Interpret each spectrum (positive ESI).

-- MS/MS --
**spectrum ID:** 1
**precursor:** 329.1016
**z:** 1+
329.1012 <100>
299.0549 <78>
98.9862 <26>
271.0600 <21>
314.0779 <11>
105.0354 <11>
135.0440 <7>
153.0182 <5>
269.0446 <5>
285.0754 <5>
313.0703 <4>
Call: Ion C18H17O6+, likely [M+H]+ of C18H16O6; structure open. Energy setting: 27.5.
Assigned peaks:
- m/z 329.1012 C18H17O6+ precursor
- m/z 314.0779 C17H14O6+•
- m/z 313.0703 C17H13O6+ (CH4 lost)
- m/z 299.0549 C16H11O6+ (C2H6 lost)
- m/z 285.0754 C16H13O5+ (C2H4O lost)
- m/z 271.0600 C15H11O5+ (C3H6O lost)
- m/z 269.0446 C15H9O5+ (C3H8O lost)
- m/z 153.0182 C7H5O4+
- m/z 135.0440 C8H7O2+
Ranked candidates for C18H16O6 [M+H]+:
- 20% COc1cc(OC)c2c(=O)cc(-c3ccc(O)cc3)oc2c1OC (in silico)
- 3% 2-(4-hydroxyphenyl)-6,7,8-trimethoxychromen-4-one, COc1cc2c(=O)cc(-c3ccc(O)cc3)oc2c(OC)c1OC
- 77% something else

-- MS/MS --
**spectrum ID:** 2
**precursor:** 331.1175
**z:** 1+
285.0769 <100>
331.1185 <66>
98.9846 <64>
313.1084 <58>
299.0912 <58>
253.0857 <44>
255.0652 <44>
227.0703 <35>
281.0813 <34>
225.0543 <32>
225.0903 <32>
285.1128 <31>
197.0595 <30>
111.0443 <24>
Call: The ion is C18H19O6+. Energy setting: 27.5.
Assigned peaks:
- m/z 331.1185 C18H19O6+ precursor
- m/z 299.0912 C17H15O5+ (CH4O lost)
- m/z 285.1128 C17H17O4+ (CH2O2 lost)
- m/z 285.0769 C16H13O5+ (C2H6O lost)
- m/z 281.0813 C17H13O4+ (CH6O2 lost)
- m/z 255.0652 C15H11O4+ (C3H8O2 lost)
- m/z 253.0857 C16H13O3+ (C2H6O3 lost)
- m/z 227.0703 C14H11O3+
- m/z 225.0903 C15H13O2+
- m/z 225.0543 C14H9O3+
- m/z 197.0595 C13H9O2+
- m/z 111.0443 C6H7O2+

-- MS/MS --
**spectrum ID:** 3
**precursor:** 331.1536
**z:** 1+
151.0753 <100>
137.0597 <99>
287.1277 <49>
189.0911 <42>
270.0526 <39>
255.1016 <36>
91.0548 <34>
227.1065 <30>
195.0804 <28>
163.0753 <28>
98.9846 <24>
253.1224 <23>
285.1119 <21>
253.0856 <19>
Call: The ion is C19H23O5+. Energy setting: 27.5.
Assigned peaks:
- m/z 287.1277 C17H19O4+ (C2H4O lost)
- m/z 285.1119 C17H17O4+ (C2H6O lost)
- m/z 255.1016 C16H15O3+ (C3H8O2 lost)
- m/z 253.1224 C17H17O2+ (C2H6O3 lost)
- m/z 253.0856 C16H13O3+ (C3H10O2 lost)
- m/z 227.1065 C15H15O2+
- m/z 195.0804 C14H11O+
- m/z 189.0911 C12H13O2+
- m/z 163.0753 C10H11O2+
- m/z 151.0753 C9H11O2+
- m/z 137.0597 C8H9O2+
- m/z 91.0548 C7H7+

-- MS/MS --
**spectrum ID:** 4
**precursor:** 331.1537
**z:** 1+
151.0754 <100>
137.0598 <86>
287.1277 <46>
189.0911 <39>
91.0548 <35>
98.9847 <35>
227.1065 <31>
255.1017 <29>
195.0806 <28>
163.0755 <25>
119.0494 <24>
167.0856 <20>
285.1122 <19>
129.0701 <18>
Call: The ion is C19H23O5+. Energy setting: 27.5.
Assigned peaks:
- m/z 287.1277 C17H19O4+ (C2H4O lost)
- m/z 285.1122 C17H17O4+ (C2H6O lost)
- m/z 255.1017 C16H15O3+ (C3H8O2 lost)
- m/z 227.1065 C15H15O2+
- m/z 195.0806 C14H11O+
- m/z 189.0911 C12H13O2+
- m/z 167.0856 C13H11+
- m/z 163.0755 C10H11O2+
- m/z 151.0754 C9H11O2+
- m/z 137.0598 C8H9O2+
- m/z 129.0701 C10H9+
- m/z 119.0494 C8H7O+
- m/z 91.0548 C7H7+

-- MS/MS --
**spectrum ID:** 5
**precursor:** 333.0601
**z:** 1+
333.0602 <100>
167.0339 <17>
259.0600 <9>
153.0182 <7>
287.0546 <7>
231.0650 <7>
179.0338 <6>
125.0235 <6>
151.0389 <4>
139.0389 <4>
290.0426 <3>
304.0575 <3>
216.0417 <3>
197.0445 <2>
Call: The ion is C16H13O8+. Likely class: Flavonoids. Energy setting: 27.5.
Assigned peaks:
- m/z 333.0602 C16H13O8+ precursor
- m/z 304.0575 C15H12O7+•
- m/z 290.0426 C14H10O7+•
- m/z 287.0546 C15H11O6+ (CH2O2 lost)
- m/z 259.0600 C14H11O5+ (C2H2O3 lost)
- m/z 231.0650 C13H11O4+
- m/z 216.0417 C12H8O4+•
- m/z 197.0445 C9H9O5+
- m/z 179.0338 C9H7O4+
- m/z 167.0339 C8H7O4+
- m/z 153.0182 C7H5O4+
- m/z 151.0389 C8H7O3+
- m/z 139.0389 C7H7O3+
- m/z 125.0235 C6H5O3+

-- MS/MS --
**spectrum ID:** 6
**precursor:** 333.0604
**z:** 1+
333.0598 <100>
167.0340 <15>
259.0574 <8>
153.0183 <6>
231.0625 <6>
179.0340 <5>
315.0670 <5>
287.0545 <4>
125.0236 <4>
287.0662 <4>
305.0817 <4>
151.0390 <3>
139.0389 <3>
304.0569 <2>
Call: The ion is C16H13O8+. Likely class: Flavonoids. Energy setting: 27.5.
Assigned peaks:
- m/z 333.0598 C16H13O8+ precursor
- m/z 287.0545 C15H11O6+ (CH2O2 lost)
- m/z 179.0340 C9H7O4+
- m/z 167.0340 C8H7O4+
- m/z 153.0183 C7H5O4+
- m/z 151.0390 C8H7O3+
- m/z 139.0389 C7H7O3+
- m/z 125.0236 C6H5O3+

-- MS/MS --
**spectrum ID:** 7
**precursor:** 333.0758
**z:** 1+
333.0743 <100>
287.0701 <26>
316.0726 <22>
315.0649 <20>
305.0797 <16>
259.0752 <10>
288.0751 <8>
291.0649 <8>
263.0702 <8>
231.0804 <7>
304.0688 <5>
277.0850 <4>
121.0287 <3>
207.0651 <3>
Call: The ion is C20H13O5+. Energy setting: 27.5.
Assigned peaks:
- m/z 333.0743 C20H13O5+ precursor
- m/z 316.0726 C20H12O4+•
- m/z 315.0649 C20H11O4+ (H2O lost)
- m/z 291.0649 C18H11O4+ (C2H2O lost)
- m/z 287.0701 C19H11O3+ (CH2O2 lost)
- m/z 263.0702 C17H11O3+ (C3H2O2 lost)
- m/z 259.0752 C18H11O2+ (C2H2O3 lost)
- m/z 231.0804 C17H11O+
- m/z 121.0287 C7H5O2+

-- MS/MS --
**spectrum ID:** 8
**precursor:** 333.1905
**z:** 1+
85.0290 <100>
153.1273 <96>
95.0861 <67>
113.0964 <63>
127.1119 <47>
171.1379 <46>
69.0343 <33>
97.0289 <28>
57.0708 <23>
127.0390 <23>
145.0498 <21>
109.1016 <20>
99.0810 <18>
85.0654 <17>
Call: The ion is C16H29O7+. Energy setting: 27.5.
Assigned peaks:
- m/z 171.1379 C10H19O2+
- m/z 153.1273 C10H17O+
- m/z 145.0498 C6H9O4+
- m/z 127.1119 C8H15O+
- m/z 127.0390 C6H7O3+
- m/z 113.0964 C7H13O+
- m/z 109.1016 C8H13+
- m/z 99.0810 C6H11O+
- m/z 97.0289 C5H5O2+
- m/z 95.0861 C7H11+
- m/z 85.0654 C5H9O+
- m/z 85.0290 C4H5O2+
- m/z 69.0343 C4H5O+
- m/z 57.0708 C4H9+

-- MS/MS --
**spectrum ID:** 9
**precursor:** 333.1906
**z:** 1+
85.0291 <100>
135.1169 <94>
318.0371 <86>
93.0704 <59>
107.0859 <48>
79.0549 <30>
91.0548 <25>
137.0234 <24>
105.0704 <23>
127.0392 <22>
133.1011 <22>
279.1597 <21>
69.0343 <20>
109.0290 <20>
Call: Ion C16H29O7+, likely [M+H]+ of C16H28O7; structure open. Likely class: Prenol lipids. Energy setting: 27.5.
Assigned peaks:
- m/z 279.1597 C16H23O4+ (3 H2O lost)
- m/z 137.0234 C7H5O3+
- m/z 135.1169 C10H15+
- m/z 133.1011 C10H13+
- m/z 127.0392 C6H7O3+
- m/z 109.0290 C6H5O2+
- m/z 107.0859 C8H11+
- m/z 105.0704 C8H9+
- m/z 93.0704 C7H9+
- m/z 91.0548 C7H7+
- m/z 85.0291 C4H5O2+
- m/z 79.0549 C6H7+
- m/z 69.0343 C4H5O+

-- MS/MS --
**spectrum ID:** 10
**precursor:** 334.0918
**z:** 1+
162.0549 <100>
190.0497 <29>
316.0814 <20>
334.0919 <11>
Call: Ion formula probably C16H16NO7+. Energy setting: 27.5.
Assigned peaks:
- m/z 334.0919 C16H16NO7+ precursor
- m/z 316.0814 C16H14NO6+ (H2O lost)
- m/z 190.0497 C10H8NO3+
- m/z 162.0549 C9H8NO2+

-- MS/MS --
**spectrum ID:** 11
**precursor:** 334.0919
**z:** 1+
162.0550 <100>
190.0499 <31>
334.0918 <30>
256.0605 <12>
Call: Ion formula probably C16H16NO7+. Energy setting: 27.5.
Assigned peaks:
- m/z 334.0918 C16H16NO7+ precursor
- m/z 256.0605 C14H10NO4+ (C2H6O3 lost)
- m/z 190.0499 C10H8NO3+
- m/z 162.0550 C9H8NO2+

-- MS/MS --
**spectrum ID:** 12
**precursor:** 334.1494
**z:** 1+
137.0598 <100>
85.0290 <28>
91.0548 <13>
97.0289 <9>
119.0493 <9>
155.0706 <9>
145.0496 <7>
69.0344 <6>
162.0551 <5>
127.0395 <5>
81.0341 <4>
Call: Ion C14H24NO8+, likely [M+NH4]+ of C14H20O8; structure open. Likely class: Organooxygen compounds. Energy setting: 27.5.
Assigned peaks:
- m/z 162.0551 C9H8NO2+
- m/z 155.0706 C8H11O3+
- m/z 145.0496 C6H9O4+
- m/z 137.0598 C8H9O2+
- m/z 127.0395 C6H7O3+
- m/z 119.0493 C8H7O+
- m/z 97.0289 C5H5O2+
- m/z 91.0548 C7H7+
- m/z 85.0290 C4H5O2+
- m/z 81.0341 C5H5O+
- m/z 69.0344 C4H5O+
Ranked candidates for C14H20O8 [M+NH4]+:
- 20% 2-Hydroxy-4-(2-hydroxyethyl)phenyl-beta-D-glucopyranoside, OCCc1ccc(OC2OC(CO)C(O)C(O)C2O)c(O)c1
- 9% Cimidahurinine, OCCc1ccc(O)c(OC2OC(CO)C(O)C(O)C2O)c1
- 71% something else

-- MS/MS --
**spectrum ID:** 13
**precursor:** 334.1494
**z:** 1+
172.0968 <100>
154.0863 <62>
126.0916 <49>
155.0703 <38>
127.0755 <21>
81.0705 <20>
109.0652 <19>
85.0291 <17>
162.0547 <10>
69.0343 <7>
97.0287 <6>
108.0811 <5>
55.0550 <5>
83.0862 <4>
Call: The ion is C14H24NO8+. Energy setting: 27.5.
Assigned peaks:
- m/z 172.0968 C8H14NO3+
- m/z 162.0547 C9H8NO2+
- m/z 155.0703 C8H11O3+
- m/z 154.0863 C8H12NO2+
- m/z 127.0755 C7H11O2+
- m/z 126.0916 C7H12NO+
- m/z 109.0652 C7H9O+
- m/z 108.0811 C7H10N+
- m/z 97.0287 C5H5O2+
- m/z 85.0291 C4H5O2+
- m/z 83.0862 C6H11+
- m/z 81.0705 C6H9+
- m/z 69.0343 C4H5O+
- m/z 55.0550 C4H7+

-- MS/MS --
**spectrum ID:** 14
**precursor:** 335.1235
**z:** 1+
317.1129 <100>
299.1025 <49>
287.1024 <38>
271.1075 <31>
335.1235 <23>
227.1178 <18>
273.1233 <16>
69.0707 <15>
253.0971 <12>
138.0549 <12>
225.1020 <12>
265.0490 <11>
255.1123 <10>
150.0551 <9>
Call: Ion C16H19N2O6+, likely [M+H]+ of C16H18N2O6; structure open. Energy setting: 27.5.
Assigned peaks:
- m/z 335.1235 C16H19N2O6+ precursor
- m/z 317.1129 C16H17N2O5+ (H2O lost)
- m/z 299.1025 C16H15N2O4+ (2 H2O lost)
- m/z 287.1024 C15H15N2O4+ (CH4O2 lost)
- m/z 273.1233 C15H17N2O3+ (CH2O3 lost)
- m/z 271.1075 C15H15N2O3+ (CH2O2 + H2O lost)
- m/z 255.1123 C15H15N2O2+ (CH4O4 lost)
- m/z 253.0971 C15H13N2O2+ (CH6O4 lost)
- m/z 227.1178 C14H15N2O+
- m/z 225.1020 C14H13N2O+
- m/z 150.0551 C8H8NO2+
- m/z 138.0549 C7H8NO2+
- m/z 69.0707 C5H9+

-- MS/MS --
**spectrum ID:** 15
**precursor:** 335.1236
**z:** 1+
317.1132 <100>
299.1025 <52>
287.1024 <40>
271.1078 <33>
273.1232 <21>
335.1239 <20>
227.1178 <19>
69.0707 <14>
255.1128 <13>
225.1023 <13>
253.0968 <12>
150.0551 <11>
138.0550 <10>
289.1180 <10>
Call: Ion C16H19N2O6+, likely [M+H]+ of C16H18N2O6; structure open. Energy setting: 27.5.
Assigned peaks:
- m/z 335.1239 C16H19N2O6+ precursor
- m/z 317.1132 C16H17N2O5+ (H2O lost)
- m/z 299.1025 C16H15N2O4+ (2 H2O lost)
- m/z 289.1180 C15H17N2O4+ (CH2O2 lost)
- m/z 287.1024 C15H15N2O4+ (CH4O2 lost)
- m/z 273.1232 C15H17N2O3+ (CH2O3 lost)
- m/z 271.1078 C15H15N2O3+ (CH2O2 + H2O lost)
- m/z 255.1128 C15H15N2O2+ (CH4O4 lost)
- m/z 253.0968 C15H13N2O2+ (CH6O4 lost)
- m/z 227.1178 C14H15N2O+
- m/z 225.1023 C14H13N2O+
- m/z 150.0551 C8H8NO2+
- m/z 138.0550 C7H8NO2+
- m/z 69.0707 C5H9+

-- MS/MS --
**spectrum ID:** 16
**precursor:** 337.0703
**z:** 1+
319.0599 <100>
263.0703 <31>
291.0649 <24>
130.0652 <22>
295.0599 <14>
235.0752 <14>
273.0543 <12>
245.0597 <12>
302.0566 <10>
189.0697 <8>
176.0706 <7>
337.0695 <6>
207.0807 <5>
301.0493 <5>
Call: Ion C19H13O6+, likely [M+H]+ of C19H12O6; structure open. Energy setting: 27.5.
Assigned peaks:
- m/z 337.0695 C19H13O6+ precursor
- m/z 319.0599 C19H11O5+ (H2O lost)
- m/z 295.0599 C17H11O5+ (C2H2O lost)
- m/z 291.0649 C18H11O4+ (CH2O2 lost)
- m/z 263.0703 C17H11O3+ (C2H2O3 lost)
- m/z 245.0597 C17H9O2+ (C2H4O4 lost)
- m/z 235.0752 C16H11O2+
- m/z 207.0807 C15H11O+
- m/z 189.0697 C15H9+

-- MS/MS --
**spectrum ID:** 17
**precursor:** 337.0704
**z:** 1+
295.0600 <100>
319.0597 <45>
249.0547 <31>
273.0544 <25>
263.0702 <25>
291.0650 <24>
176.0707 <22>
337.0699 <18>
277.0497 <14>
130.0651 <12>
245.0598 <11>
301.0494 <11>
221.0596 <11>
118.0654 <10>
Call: Ion C19H13O6+, likely [M+H]+ of C19H12O6; structure open. Energy setting: 27.5.
Assigned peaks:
- m/z 337.0699 C19H13O6+ precursor
- m/z 319.0597 C19H11O5+ (H2O lost)
- m/z 295.0600 C17H11O5+ (C2H2O lost)
- m/z 291.0650 C18H11O4+ (CH2O2 lost)
- m/z 277.0497 C17H9O4+ (C2H4O2 lost)
- m/z 263.0702 C17H11O3+ (C2H2O3 lost)
- m/z 249.0547 C16H9O3+ (C3H4O3 lost)
- m/z 245.0598 C17H9O2+ (C2H4O4 lost)
- m/z 221.0596 C15H9O2+

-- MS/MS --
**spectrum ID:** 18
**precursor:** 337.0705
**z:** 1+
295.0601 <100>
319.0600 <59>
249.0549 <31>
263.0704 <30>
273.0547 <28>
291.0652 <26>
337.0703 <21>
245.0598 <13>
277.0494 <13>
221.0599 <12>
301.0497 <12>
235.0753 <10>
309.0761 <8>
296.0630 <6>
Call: Level 3: related to the [M+H]+ ion of Rabelomycin, CC1(O)CC(=O)c2c(cc(O)c3c2C(=O)c2cccc(O)c2C3=O)C1, with -H2 (-2.0157 Da). So [M+H]+ of C19H12O6. The link is tentative. Energy setting: 27.5.
Assigned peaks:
- m/z 337.0703 C19H13O6+ precursor
- m/z 319.0600 C19H11O5+ (H2O lost)
- m/z 295.0601 C17H11O5+ (C2H2O lost)
- m/z 291.0652 C18H11O4+ (CH2O2 lost)
- m/z 277.0494 C17H9O4+ (C2H4O2 lost)
- m/z 263.0704 C17H11O3+ (C2H2O3 lost)
- m/z 249.0549 C16H9O3+ (C3H4O3 lost)
- m/z 245.0598 C17H9O2+ (C2H4O4 lost)
- m/z 235.0753 C16H11O2+
- m/z 221.0599 C15H9O2+

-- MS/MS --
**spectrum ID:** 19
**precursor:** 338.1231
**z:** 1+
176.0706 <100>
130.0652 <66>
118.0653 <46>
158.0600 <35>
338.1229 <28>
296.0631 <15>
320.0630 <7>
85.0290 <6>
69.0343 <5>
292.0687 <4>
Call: The ion is C16H20NO7+. Energy setting: 27.5.
Assigned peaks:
- m/z 338.1229 C16H20NO7+ precursor
- m/z 176.0706 C10H10NO2+
- m/z 158.0600 C10H8NO+
- m/z 130.0652 C9H8N+
- m/z 118.0653 C8H8N+
- m/z 85.0290 C4H5O2+
- m/z 69.0343 C4H5O+

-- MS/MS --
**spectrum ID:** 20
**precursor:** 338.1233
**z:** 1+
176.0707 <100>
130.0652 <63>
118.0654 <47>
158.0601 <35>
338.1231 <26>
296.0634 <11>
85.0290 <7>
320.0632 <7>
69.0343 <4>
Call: The ion is C16H20NO7+. Energy setting: 27.5.
Assigned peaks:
- m/z 338.1231 C16H20NO7+ precursor
- m/z 176.0707 C10H10NO2+
- m/z 158.0601 C10H8NO+
- m/z 130.0652 C9H8N+
- m/z 118.0654 C8H8N+
- m/z 85.0290 C4H5O2+
- m/z 69.0343 C4H5O+

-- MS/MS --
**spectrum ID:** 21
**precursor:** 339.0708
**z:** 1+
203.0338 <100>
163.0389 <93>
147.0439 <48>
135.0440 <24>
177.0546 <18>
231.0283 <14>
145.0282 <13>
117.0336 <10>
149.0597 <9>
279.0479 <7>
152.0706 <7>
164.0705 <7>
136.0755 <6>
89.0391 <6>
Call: Ion C15H15O9+, likely [M+H]+ of C15H14O9; structure open. Energy setting: 27.5.
Assigned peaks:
- m/z 231.0283 C12H7O5+
- m/z 203.0338 C11H7O4+
- m/z 177.0546 C10H9O3+
- m/z 163.0389 C9H7O3+
- m/z 149.0597 C9H9O2+
- m/z 147.0439 C9H7O2+
- m/z 145.0282 C9H5O2+
- m/z 135.0440 C8H7O2+
- m/z 117.0336 C8H5O+
- m/z 89.0391 C7H5+

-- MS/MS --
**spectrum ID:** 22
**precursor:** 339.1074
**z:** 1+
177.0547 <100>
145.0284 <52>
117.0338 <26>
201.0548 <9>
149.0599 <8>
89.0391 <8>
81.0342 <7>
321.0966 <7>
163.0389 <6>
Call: The ion is C16H19O8+. Likely class: Cinnamic acids and derivatives. Energy setting: 27.5.
Assigned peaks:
- m/z 321.0966 C16H17O7+ (H2O lost)
- m/z 201.0548 C12H9O3+
- m/z 177.0547 C10H9O3+
- m/z 163.0389 C9H7O3+
- m/z 149.0599 C9H9O2+
- m/z 145.0284 C9H5O2+
- m/z 117.0338 C8H5O+
- m/z 89.0391 C7H5+
- m/z 81.0342 C5H5O+

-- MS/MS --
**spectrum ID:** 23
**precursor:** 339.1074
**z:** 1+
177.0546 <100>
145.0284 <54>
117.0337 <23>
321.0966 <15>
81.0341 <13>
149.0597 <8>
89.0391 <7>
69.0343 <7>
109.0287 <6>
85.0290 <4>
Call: The ion is C16H19O8+. Likely class: Cinnamic acids and derivatives. Energy setting: 27.5.
Assigned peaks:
- m/z 321.0966 C16H17O7+ (H2O lost)
- m/z 177.0546 C10H9O3+
- m/z 149.0597 C9H9O2+
- m/z 145.0284 C9H5O2+
- m/z 117.0337 C8H5O+
- m/z 109.0287 C6H5O2+
- m/z 89.0391 C7H5+
- m/z 85.0290 C4H5O2+
- m/z 81.0341 C5H5O+
- m/z 69.0343 C4H5O+

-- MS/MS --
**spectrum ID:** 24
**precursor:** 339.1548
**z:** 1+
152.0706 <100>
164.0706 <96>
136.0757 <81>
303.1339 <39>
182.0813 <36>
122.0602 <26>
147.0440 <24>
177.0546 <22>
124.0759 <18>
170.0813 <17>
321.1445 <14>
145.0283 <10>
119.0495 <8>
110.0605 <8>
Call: The ion is C16H23N2O6+. Energy setting: 27.5.
Assigned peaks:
- m/z 321.1445 C16H21N2O5+ (H2O lost)
- m/z 303.1339 C16H19N2O4+ (2 H2O lost)
- m/z 182.0813 C9H12NO3+
- m/z 177.0546 C10H9O3+
- m/z 170.0813 C8H12NO3+
- m/z 164.0706 C9H10NO2+
- m/z 152.0706 C8H10NO2+
- m/z 147.0440 C9H7O2+
- m/z 145.0283 C9H5O2+
- m/z 136.0757 C8H10NO+
- m/z 124.0759 C7H10NO+
- m/z 122.0602 C7H8NO+
- m/z 119.0495 C8H7O+
- m/z 110.0605 C6H8NO+

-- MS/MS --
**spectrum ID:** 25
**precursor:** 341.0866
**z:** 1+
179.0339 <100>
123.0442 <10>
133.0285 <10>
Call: C15H16O9, seen as [M+H]+. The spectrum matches Esculin, c12ccc(=O)oc1cc(O)c(OC1OC(CO)C(O)C(O)C1O)c2 (MSI level 2). The isomer Cichoriin (O=c1ccc2cc(O)c(OC3OC(CO)C(O)C(O)C3O)cc2o1) fits about as well. Energy setting: 27.5.
Assigned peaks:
- m/z 179.0339 C9H7O4+
- m/z 133.0285 C8H5O2+
- m/z 123.0442 C7H7O2+

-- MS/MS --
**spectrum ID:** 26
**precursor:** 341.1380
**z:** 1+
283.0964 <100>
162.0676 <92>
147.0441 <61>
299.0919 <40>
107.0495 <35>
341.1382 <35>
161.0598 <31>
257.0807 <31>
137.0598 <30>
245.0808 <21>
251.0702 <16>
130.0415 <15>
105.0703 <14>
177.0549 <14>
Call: The ion is C20H21O5+. Energy setting: 27.5.
Assigned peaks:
- m/z 341.1382 C20H21O5+ precursor
- m/z 299.0919 C17H15O5+ (C3H6 lost)
- m/z 283.0964 C17H15O4+ (C3H6O lost)
- m/z 257.0807 C15H13O4+ (C5H8O lost)
- m/z 251.0702 C16H11O3+ (C4H10O2 lost)
- m/z 245.0808 C14H13O4+ (C6H8O lost)
- m/z 177.0549 C10H9O3+
- m/z 162.0676 C10H10O2+•
- m/z 161.0598 C10H9O2+
- m/z 147.0441 C9H7O2+
- m/z 137.0598 C8H9O2+
- m/z 130.0415 C9H6O+•
- m/z 107.0495 C7H7O+
- m/z 105.0703 C8H9+

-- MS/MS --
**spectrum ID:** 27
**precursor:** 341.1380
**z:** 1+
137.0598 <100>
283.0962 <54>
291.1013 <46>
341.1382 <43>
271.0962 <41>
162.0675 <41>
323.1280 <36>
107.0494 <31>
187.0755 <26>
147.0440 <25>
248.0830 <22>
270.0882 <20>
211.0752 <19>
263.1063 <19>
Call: The ion is C20H21O5+. Energy setting: 27.5.
Assigned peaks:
- m/z 341.1382 C20H21O5+ precursor
- m/z 323.1280 C20H19O4+ (H2O lost)
- m/z 291.1013 C19H15O3+ (CH6O2 lost)
- m/z 283.0962 C17H15O4+ (C3H6O lost)
- m/z 271.0962 C16H15O4+ (C4H6O lost)
- m/z 270.0882 C16H14O4+•
- m/z 263.1063 C18H15O2+ (C2H6O3 lost)
- m/z 248.0830 C17H12O2+•
- m/z 211.0752 C14H11O2+
- m/z 187.0755 C12H11O2+
- m/z 162.0675 C10H10O2+•
- m/z 147.0440 C9H7O2+
- m/z 137.0598 C8H9O2+
- m/z 107.0494 C7H7O+

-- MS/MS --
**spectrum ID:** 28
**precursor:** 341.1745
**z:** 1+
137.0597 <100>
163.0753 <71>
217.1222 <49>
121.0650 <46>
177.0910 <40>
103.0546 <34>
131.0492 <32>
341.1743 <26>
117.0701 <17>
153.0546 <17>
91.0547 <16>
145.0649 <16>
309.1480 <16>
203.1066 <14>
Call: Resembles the [M+H-2H2O]+ spectrum of Secoisolariciresinol (COc1cc(CC(CO)C(CO)Cc2ccc(O)c(OC)c2)ccc1O, m/z 327.1591); the precursor differs by +CH2. That gives C21H25O4+. The link is tentative. Energy setting: 27.5.
Assigned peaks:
- m/z 341.1743 C21H25O4+ precursor
- m/z 309.1480 C20H21O3+ (CH4O lost)
- m/z 217.1222 C14H17O2+
- m/z 203.1066 C13H15O2+
- m/z 177.0910 C11H13O2+
- m/z 163.0753 C10H11O2+
- m/z 145.0649 C10H9O+
- m/z 137.0597 C8H9O2+
- m/z 131.0492 C9H7O+
- m/z 121.0650 C8H9O+
- m/z 117.0701 C9H9+
- m/z 103.0546 C8H7+
- m/z 91.0547 C7H7+

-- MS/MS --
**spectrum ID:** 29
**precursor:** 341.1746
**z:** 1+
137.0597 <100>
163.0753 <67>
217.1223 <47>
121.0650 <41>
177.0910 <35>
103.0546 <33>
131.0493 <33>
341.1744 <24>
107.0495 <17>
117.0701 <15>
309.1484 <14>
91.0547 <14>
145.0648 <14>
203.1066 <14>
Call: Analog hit: Secoisolariciresinol | COc1cc(CC(CO)C(CO)Cc2ccc(O)c(OC)c2)ccc1O | [M+H-2H2O]+ | delta +14.0157 | +CH2. That gives C21H25O4+. The link is tentative. Energy setting: 27.5.
Assigned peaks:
- m/z 341.1744 C21H25O4+ precursor
- m/z 309.1484 C20H21O3+ (CH4O lost)
- m/z 217.1223 C14H17O2+
- m/z 203.1066 C13H15O2+
- m/z 177.0910 C11H13O2+
- m/z 163.0753 C10H11O2+
- m/z 145.0648 C10H9O+
- m/z 137.0597 C8H9O2+
- m/z 131.0493 C9H7O+
- m/z 121.0650 C8H9O+
- m/z 117.0701 C9H9+
- m/z 107.0495 C7H7O+
- m/z 103.0546 C8H7+
- m/z 91.0547 C7H7+

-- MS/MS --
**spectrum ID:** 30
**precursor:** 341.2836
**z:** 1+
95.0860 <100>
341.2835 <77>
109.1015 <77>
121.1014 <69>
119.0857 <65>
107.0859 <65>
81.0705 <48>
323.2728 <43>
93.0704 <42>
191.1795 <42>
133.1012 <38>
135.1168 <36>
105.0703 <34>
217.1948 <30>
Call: The ion is C24H37O+. Energy setting: 27.5.
Assigned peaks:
- m/z 341.2835 C24H37O+ precursor
- m/z 323.2728 C24H35+ (H2O lost)
- m/z 217.1948 C16H25+
- m/z 191.1795 C14H23+
- m/z 135.1168 C10H15+
- m/z 133.1012 C10H13+
- m/z 121.1014 C9H13+
- m/z 119.0857 C9H11+
- m/z 109.1015 C8H13+
- m/z 107.0859 C8H11+
- m/z 105.0703 C8H9+
- m/z 95.0860 C7H11+
- m/z 93.0704 C7H9+
- m/z 81.0705 C6H9+

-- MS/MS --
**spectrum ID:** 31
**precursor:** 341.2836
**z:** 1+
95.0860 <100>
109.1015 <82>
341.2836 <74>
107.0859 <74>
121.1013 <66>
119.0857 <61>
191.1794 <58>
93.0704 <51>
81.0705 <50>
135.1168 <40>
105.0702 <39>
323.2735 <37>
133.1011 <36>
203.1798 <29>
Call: The ion is C24H37O+. Energy setting: 27.5.
Assigned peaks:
- m/z 341.2836 C24H37O+ precursor
- m/z 323.2735 C24H35+ (H2O lost)
- m/z 203.1798 C15H23+
- m/z 191.1794 C14H23+
- m/z 135.1168 C10H15+
- m/z 133.1011 C10H13+
- m/z 121.1013 C9H13+
- m/z 119.0857 C9H11+
- m/z 109.1015 C8H13+
- m/z 107.0859 C8H11+
- m/z 105.0702 C8H9+
- m/z 95.0860 C7H11+
- m/z 93.0704 C7H9+
- m/z 81.0705 C6H9+

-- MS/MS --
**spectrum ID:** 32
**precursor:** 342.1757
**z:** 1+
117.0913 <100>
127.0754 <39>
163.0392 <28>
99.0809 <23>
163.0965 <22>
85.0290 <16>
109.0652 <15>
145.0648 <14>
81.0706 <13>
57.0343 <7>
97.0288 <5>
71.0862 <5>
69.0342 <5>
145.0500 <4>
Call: Ion C13H28NO9+, likely [M+NH4]+ of C13H24O9; structure open. Energy setting: 27.5.
Assigned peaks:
- m/z 163.0965 C7H15O4+
- m/z 163.0392 C9H7O3+
- m/z 145.0648 C10H9O+
- m/z 145.0500 C6H9O4+
- m/z 127.0754 C7H11O2+
- m/z 117.0913 C6H13O2+
- m/z 109.0652 C7H9O+
- m/z 99.0809 C6H11O+
- m/z 97.0288 C5H5O2+
- m/z 85.0290 C4H5O2+
- m/z 81.0706 C6H9+
- m/z 71.0862 C5H11+
- m/z 69.0342 C4H5O+
- m/z 57.0343 C3H5O+

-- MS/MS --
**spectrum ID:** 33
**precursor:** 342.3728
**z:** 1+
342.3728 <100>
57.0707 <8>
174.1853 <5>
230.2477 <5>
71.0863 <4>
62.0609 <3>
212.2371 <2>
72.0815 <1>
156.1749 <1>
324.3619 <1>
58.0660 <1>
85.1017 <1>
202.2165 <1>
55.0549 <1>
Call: Ion C22H48NO+, likely [M+H]+ of C22H47NO; structure open. Likely class: Organonitrogen compounds. Energy setting: 27.5.
Assigned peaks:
- m/z 342.3728 C22H48NO+ precursor
- m/z 324.3619 C22H46N+ (H2O lost)
- m/z 230.2477 C14H32NO+
- m/z 212.2371 C14H30N+
- m/z 202.2165 C12H28NO+
- m/z 174.1853 C10H24NO+
- m/z 156.1749 C10H22N+
- m/z 85.1017 C6H13+
- m/z 72.0815 C4H10N+
- m/z 71.0863 C5H11+
- m/z 62.0609 C2H8NO+
- m/z 58.0660 C3H8N+
- m/z 57.0707 C4H9+
- m/z 55.0549 C4H7+
Ranked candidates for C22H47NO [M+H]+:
- 11% CCCCCCCCCCCCN(CCO)CCCCCCCC (in silico)
- 89% something else

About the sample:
Source given for the study: Carya illinoinensis
Mass spectrometer: Q Exactive
Project: Reference metabolome of Carya illinoinensis, several tissues, redundant spectra removed
